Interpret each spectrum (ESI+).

{"id": 1, "selectedIonMz": 360.3441, "z": "1+", "masses": [360.344,304.282,298.308,122.080,342.334,342.276,256.261,150.111,270.278], "heights": [100.00,13.50,10.49,2.18,1.03,0.68,0.64,0.63,0.56], "label": ["C21H46NO3+ (precursor)","C17H38NO3+","C19H40NO+","C4H12NO3+","C21H44NO2+","","C16H34NO+","C6H16NO3+","C17H36NO+"]}
ID: The ion is C21H46NO3+. (p = 0.92). Retention 1264 s.
Possible structures for C21H45NO3 [M+H]+ (probability): CCCCCCCCCCCCCCCCC[N+]([O-])(CCO)CCO (in silico), p=12%; none of these, p=88%

{"id": 2, "selectedIonMz": 700.5519, "z": "1+", "masses": [133.085,177.111,363.168,117.091,184.073,265.272,97.100,419.231,221.138,111.116], "heights": [100.00,26.78,17.35,12.72,11.05,7.57,7.29,7.14,5.91,5.67], "label": ["C6H13O3+","C8H17O4+","","C6H13O2+","","","C7H13+","","C10H21O5+","C8H15+"]}
ID: Ion C36H78NO11+, likely [M+NH4]+ of C36H74O11; structure open. Class: Organooxygen compounds. (p = 0.92). Retention 1377 s.
Possible structures for C36H74O11 [M+NH4]+ (probability): CCCCCCCCCCCCCCCCOCCOCCOCCOCCOCCOCCOCCOCCOCCOCCO, p=50%; none of these, p=50%

{"id": 3, "selectedIonMz": 439.3167, "z": "1+", "masses": [439.317,233.152,365.200,383.255,353.244,266.282,267.286,327.224,327.197,364.205], "heights": [100.00,20.74,15.66,14.42,2.49,2.22,1.57,1.56,1.43,1.35], "label": ["C29H43O3+ (precursor)","C15H21O2+","","C25H35O3+","C24H33O2+","","","","",""]}
ID: Ion C29H43O3+, likely [M+H]+ of C29H42O3; structure open. (p = 0.97). Retention 1269 s.
Possible structures for C29H42O3 [M+H]+ (probability): bis(3,5-ditert-butyl-4-hydroxyphenyl)methanone, CC(C)(C)c1cc(C(=O)c2cc(C(C)(C)C)c(O)c(C(C)(C)C)c2)cc(C(C)(C)C)c1O, p=24%; (2,4-ditert-butylphenyl) 3,5-ditert-butyl-4-hydroxybenzoate, CC(C)(C)c1ccc(OC(=O)c2cc(C(C)(C)C)c(O)c(C(C)(C)C)c2)c(C(C)(C)C)c1, p=17%; bis(2,5-ditert-butyl-4-hydroxyphenyl)methanone, CC(C)(C)c1cc(C(=O)c2cc(C(C)(C)C)c(O)cc2C(C)(C)C)c(C(C)(C)C)cc1O, p=5%; bis(2,6-ditert-butyl-4-hydroxyphenyl)methanone, CC(C)(C)c1cc(O)cc(C(C)(C)C)c1C(=O)c1c(C(C)(C)C)cc(O)cc1C(C)(C)C, p=3%; bis(2,3-ditert-butyl-4-hydroxyphenyl)methanone, CC(C)(C)c1c(O)ccc(C(=O)c2ccc(O)c(C(C)(C)C)c2C(C)(C)C)c1C(C)(C)C, p=3%; none of these, p=48%

{"id": 4, "selectedIonMz": 564.4578, "z": "1+", "masses": [270.277,564.457,265.141,221.115,508.395,546.447,237.146], "heights": [100.00,25.73,16.58,10.60,7.96,2.98,2.13], "label": ["C17H36NO+","C34H62NO5+ (precursor)","C15H21O4+","C13H17O3+","C30H54NO5+","",""]}
ID: C34H62NO5+ fits the precursor and fragments; [M+H]+ of C34H61NO5. Structure not assigned. Retention 1838 s.

{"id": 5, "selectedIonMz": 664.4583, "z": "1+", "masses": [133.085,277.214,233.188,165.090,177.111,121.064,147.079,209.116,103.038,259.203], "heights": [100.00,79.59,38.70,26.20,22.81,19.15,13.02,8.65,7.95,6.74], "label": ["C6H13O3+","C18H29O2+","C16H25O+","C10H13O2+","C8H17O4+","C8H9O+","C10H11O+","C12H17O3+","C4H7O3+","C18H27O+"]}
ID: Ion C34H66NO11+, likely [M+NH4]+ of C34H62O11; structure open. Class: Benzene and substituted derivatives. (p = 0.96). Retention 805 s.
Possible structures for C34H62O11 [M+NH4]+ (probability): Oxtoxynol-10, CC(C)(C)CC(C)(C)c1ccc(OCCOCCOCCOCCOCCOCCOCCOCCOCCOCCO)cc1, p=47%; CCCCCCCCc1ccc(OCCOCCOCCOCCOCCOCCOCCOCCOCCOCCO)cc1, p=9%; CCCCCC(C)(C)c1ccc(OCCOCCOCCOCCOCCOCCOCCOCCOCCOCCO)cc1, p=3%; none of these, p=41%

{"id": 6, "selectedIonMz": 353.2082, "z": "1+", "masses": [353.208,311.198,297.144,335.198,255.136,133.064,296.138,270.277,293.188,229.121], "heights": [100.00,12.19,11.13,10.57,10.44,3.49,2.76,2.21,2.20,2.02], "label": ["C23H29O3+ (precursor)","C21H27O2+","","C23H27O2+","C17H19O2+","C9H9O+","C19H20O3+•","","C21H25O+","C15H17O2+"]}
ID: The ion is C23H29O3+. (p = 0.97). Retention 812 s.

{"id": 7, "selectedIonMz": 620.4332, "z": "1+", "masses": [133.085,277.214,233.188,165.090,177.111,121.064,103.038,147.079,209.116,278.218], "heights": [100.00,77.39,40.84,29.61,20.78,19.74,16.25,16.09,12.41,11.74], "label": ["C6H13O3+","C18H29O2+","C16H25O+","C10H13O2+","C8H17O4+","C8H9O+","C4H7O3+","C10H11O+","C12H17O3+",""]}
ID: Ion C32H62NO10+, likely [M+NH4]+ of C32H58O10; structure open. (p = 0.98). Retention 819 s.
Possible structures for C32H58O10 [M+NH4]+ (probability): Igepal CA, CC(C)(C)CC(C)(C)c1ccc(OCCOCCOCCOCCOCCOCCOCCOCCOCCO)cc1, p=44%; CCCCCCCCc1ccc(OCCOCCOCCOCCOCCOCCOCCOCCOCCO)cc1, p=14%; none of these, p=42%

{"id": 8, "selectedIonMz": 339.2289, "z": "1+", "masses": [339.230,283.167,233.152,177.090,133.064,95.085,121.100,97.101,135.116,109.100], "heights": [100.00,57.18,38.40,16.46,5.15,4.89,3.87,3.72,3.56,3.09], "label": ["C23H31O2+ (precursor)","C19H23O2+","C15H21O2+","C11H13O2+","C9H9O+","C7H11+","C9H13+","C7H13+","C10H15+","C8H13+"]}
ID: The ion is C23H31O2+. (p = 0.99). Retention 1706 s.

{"id": 9, "selectedIonMz": 596.4470, "z": "1+", "masses": [281.136,337.198,237.110,141.053,596.447,209.115,104.070,414.245,293.172,358.183], "heights": [100.00,79.88,67.97,62.06,35.08,26.90,21.25,14.09,11.02,7.75], "label": ["C15H21O5+","C19H29O5+","C13H17O4+","C7H9O3+","C34H62NO7+ (precursor)","C12H17O3+","C4H10NO2+","C21H36NO7+","C17H25O4+","C17H28NO7+"]}
ID: C34H62NO7+ fits the precursor and fragments; [M+H]+ of C34H61NO7. Structure not assigned. Retention 1229 s.

{"id": 10, "selectedIonMz": 564.4568, "z": "1+", "masses": [564.457,270.277,107.048,321.203,104.106,108.052,546.448,382.254,184.072,149.058], "heights": [100.00,29.52,19.56,9.58,5.45,5.29,4.66,1.25,0.94,0.94], "label": ["C34H62NO5+ (precursor)","C17H36NO+","C7H7O+","C19H29O4+","C5H14NO+","","C34H60NO4+","C21H36NO5+","",""]}
ID: Level 4: C34H61NO5 | [M+H]+. Retention 1657 s.

{"id": 11, "selectedIonMz": 372.3443, "z": "1+", "masses": [372.345,129.090,270.277,283.261,316.319,190.143], "heights": [100.00,41.94,35.01,2.74,1.10,0.91], "label": ["C22H46NO3+ (precursor)","C7H13O2+","C17H36NO+","C18H35O2+","",""]}
ID: Best ion formula, uncertain: C22H46NO3+. (p = 0.88). Retention 1555 s.

{"id": 12, "selectedIonMz": 506.2833, "z": "1+", "masses": [365.266,95.085,469.302,306.277,263.235,109.100,123.116], "heights": [100.00,2.88,2.49,2.28,2.18,2.06,2.04], "label": ["C22H37O4+","","","","","",""]}
ID: The ion is C24H45NO8P+. Class: Glycerophospholipids. (p = 0.98). Retention 993 s.

{"id": 13, "selectedIonMz": 643.5584, "z": "1+", "masses": [643.561,95.085,93.069,109.100,121.100,107.085,135.116,97.100,123.116,191.178], "heights": [100.00,74.27,55.47,50.78,41.24,36.25,29.37,28.42,23.39,21.57], "label": ["C42H75O4+ (precursor)","C7H11+","C7H9+","C8H13+","C9H13+","C8H11+","C10H15+","C7H13+","C9H15+","C14H23+"]}
ID: Best ion formula, uncertain: C42H75O4+. Retention 1722 s.

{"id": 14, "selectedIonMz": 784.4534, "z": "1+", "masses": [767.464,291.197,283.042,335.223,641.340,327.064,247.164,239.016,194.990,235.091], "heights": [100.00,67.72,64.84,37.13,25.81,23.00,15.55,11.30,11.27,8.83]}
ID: Unassigned. Retention 970 s.

{"id": 15, "selectedIonMz": 367.1867, "z": "1+", "masses": [367.187,349.177,233.152,147.043,321.182,249.147,284.292,311.125,285.296,255.063], "heights": [100.00,43.99,21.08,9.94,4.71,4.34,4.02,1.57,1.02,0.90], "label": ["C23H27O4+ (precursor)","C23H25O3+","C15H21O2+","C9H7O2+","C22H25O2+","C15H21O3+","","","",""]}
ID: The ion is C23H27O4+. (p = 0.99). Retention 1876 s.

{"id": 16, "selectedIonMz": 883.5251, "z": "1+", "masses": [313.271,367.258,311.234,623.498,293.224,269.224,184.072,641.508,385.270,283.239], "heights": [100.00,87.99,61.87,51.07,37.65,21.31,16.14,12.40,12.12,8.83], "label": ["C19H37O3+","C18H40O5P+","C22H31O+","","C22H29+","C20H29+","C9H12O4+•","","","C21H31+"]}
ID: Lipid PI 38:6 (C47H79O13P, [M+H]+); chains and positions are not fixed. (p = 0.96). Retention 1436 s.

{"id": 17, "selectedIonMz": 319.2972, "z": "1+", "masses": [319.297,95.085,109.101,301.286,123.116,135.117,207.178,212.197,152.159,104.035], "heights": [100.00,17.27,15.47,14.34,11.99,7.88,5.04,4.85,4.72,4.42], "label": ["C22H39O+ (precursor)","C7H11+","C8H13+","C22H37+","C9H15+","C10H15+","","","",""]}
ID: The ion is C22H39O+. (p = 0.97). Retention 1101 s.
Possible structures for C22H38O [M+H]+ (probability): CC(O)C1C(C)CC2C3CCC4CCCCC4(C)C3CCC21C, p=10%; none of these, p=90%

{"id": 18, "selectedIonMz": 376.3389, "z": "1+", "masses": [376.339,284.293,328.318,166.106,316.230,115.075,358.329,315.227,305.170,104.070], "heights": [100.00,10.11,3.57,3.49,2.54,1.95,1.35,1.32,0.95,0.87], "label": ["C21H46NO4+ (precursor)","C18H38NO+","C20H42NO2+","C6H16NO4+","","C6H11O2+","C21H44NO3+","","","C4H10NO2+"]}
ID: The ion is C21H46NO4+. Class: Organonitrogen compounds. (p = 0.97). Retention 1022 s.
Possible structures for C21H46NO4 [M]+ (probability): CCCCCCCCCCCCCCC[N+](CO)(CCO)CC(O)CO (in silico), p=6%; CCCCCCCCCCCCCCC[N+](CCO)(CCO)CC(O)O (in silico), p=4%; none of these, p=90%

{"id": 19, "selectedIonMz": 574.3926, "z": "1+", "masses": [117.054,291.229,165.090,247.204,103.038,121.064,184.072,117.090,133.085,209.115], "heights": [100.00,52.15,37.96,35.72,33.40,31.57,25.39,21.89,15.98,14.40], "label": ["C5H9O3+","C19H31O2+","C10H13O2+","C17H27O+","C4H7O3+","C8H9O+","C9H12O4+•","C6H13O2+","C6H13O3+","C12H17O3+"]}
ID: Ion C30H56NO9+, likely [M+NH4]+ of C30H52O9; structure open. (p = 0.93). Retention 1059 s.
Possible structures for C30H52O9 [M+NH4]+ (probability): CCCCCCCCCc1ccc(OCCOCCOCCOCCOCCOCCOCC(=O)OC)cc1, p=43%; CCCCCCCCCc1ccc(OCCOCCOCCOCCOCCOCCOCCC(=O)O)cc1, p=14%; none of these, p=43%

{"id": 20, "selectedIonMz": 354.3335, "z": "1+", "masses": [97.101,319.297,111.116,301.286,309.313,95.085,354.334,109.100,337.307,123.116], "heights": [100.00,92.72,68.46,44.92,39.28,38.60,36.62,36.04,33.89,28.66], "label": ["C7H13+","C22H39O+","C8H15+","C22H37+","C21H41O+","C7H11+","C22H44NO2+ (precursor)","C8H13+","C22H41O2+","C9H15+"]}
ID: Ion C22H44NO2+, likely [M+H]+ of C22H43NO2; structure open. (p = 0.71). Retention 1265 s.

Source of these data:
Organism or sample type: Homo sapiens
MS platform: LTQ Orbitrap Velos
Preparation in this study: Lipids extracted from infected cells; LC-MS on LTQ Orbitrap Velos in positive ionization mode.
Sample metadata: treatment: icSARS-CoV infection; material: cells; strain: 2B4; dose: MOI 5; time: 24 h post-infection; method: lipidomics, positive ionization, LTQ Orbitrap Velos
Project: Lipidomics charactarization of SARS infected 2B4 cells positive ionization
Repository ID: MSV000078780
